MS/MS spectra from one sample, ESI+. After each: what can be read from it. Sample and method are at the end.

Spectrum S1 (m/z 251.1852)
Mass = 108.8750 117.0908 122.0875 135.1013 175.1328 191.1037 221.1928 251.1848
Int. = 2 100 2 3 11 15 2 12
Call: C12H27O5+; most likely C12H26O5 as [M+H]+. No structure assigned. Estimated probability 0.97. RT = 2.3 min.
Chance of each structure for C12H26O5 [M+H]+: 0.29 CC(O)COCC(C)OC(C)COCC(C)O; 0.18 Tetrapropylene glycol, CC(O)COC(C)COC(C)COC(C)CO; 0.17 CC(O)COC(C)COCC(C)OCC(C)O; 0.09 1-[2-[2-(2-hydroxypropoxy)propoxy]propoxy]propan-2-ol, CC(O)COCC(C)OCC(C)OCC(C)O; 0.09 3-[3-[3-(3-hydroxypropoxy)propoxy]propoxy]propan-1-ol, OCCCOCCCOCCCOCCCO; 0.18 other
Peaks: 117.0908 C6H13O2+; 175.1328 C9H19O3+ (loss of C3H8O2); 251.1848 C12H27O5+ precursor

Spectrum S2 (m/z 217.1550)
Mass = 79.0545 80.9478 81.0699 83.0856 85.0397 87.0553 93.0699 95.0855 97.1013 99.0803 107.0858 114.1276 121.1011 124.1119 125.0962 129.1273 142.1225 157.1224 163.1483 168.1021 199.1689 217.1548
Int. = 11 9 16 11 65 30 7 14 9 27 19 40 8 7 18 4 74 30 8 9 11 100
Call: Best ion formula, uncertain: C10H21N2O3+. Estimated probability 0.79. RT = 2.5 min.
Peaks: 79.0545 C6H7+; 81.0699 C6H9+; 83.0856 C6H11+; 85.0397 C3H5N2O+; 87.0553 C3H7N2O+; 93.0699 C7H9+; 95.0855 C7H11+; 97.1013 C7H13+; 99.0803 C6H11O+; 107.0858 C8H11+; 114.1276 C7H16N+; 121.1011 C9H13+ (loss of CH8N2O3); 124.1119 C8H14N+ (loss of C2H7NO3); 125.0962 C8H13O+ (loss of C2H8N2O2); 129.1273 C8H17O+ (loss of C2H4N2O2); 142.1225 C8H16NO+ (loss of C2H5NO2); 157.1224 C9H17O2+ (loss of CH4N2O); 168.1021 C9H14NO2+ (loss of CH7NO); 217.1548 C10H21N2O3+ precursor

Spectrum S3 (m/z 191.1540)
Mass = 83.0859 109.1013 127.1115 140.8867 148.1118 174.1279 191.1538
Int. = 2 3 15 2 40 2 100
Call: C12H19N2+; most likely C12H18N2 as [M+H]+. No structure assigned. Estimated probability 0.95. RT = 2.3 min.
Chance of each structure for C12H18N2 [M+H]+: 0.20 1-(2,3-dimethylphenyl)piperazine, Cc1cccc(N2CCNCC2)c1C; 0.09 1-(3,4-dimethylphenyl)piperazine, Cc1ccc(N2CCNCC2)cc1C; 0.08 1-(3,5-dimethylphenyl)piperazine, Cc1cc(C)cc(N2CCNCC2)c1; 0.63 other
Peaks: 83.0859 C6H11+; 109.1013 C8H13+ (loss of C4H6N2); 148.1118 C10H14N+ (loss of C2H5N); 174.1279 C12H16N+ (loss of NH3); 191.1538 C12H19N2+ precursor

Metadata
Source: Pseudomonas
Acquired on: Q Exactive
Study design: Bioactivity-guided fractionation of a crude Pseudomonas extract. The extract was separated by solid-phase extraction steps and numbered fractions, which were analysed by LC-MS/MS.
Preparation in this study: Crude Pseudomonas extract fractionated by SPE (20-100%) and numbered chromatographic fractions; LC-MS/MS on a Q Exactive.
Sample metadata: fraction: 14
Study: Fractions Pseudomonas
Keywords: Bioactivity guided fractionation
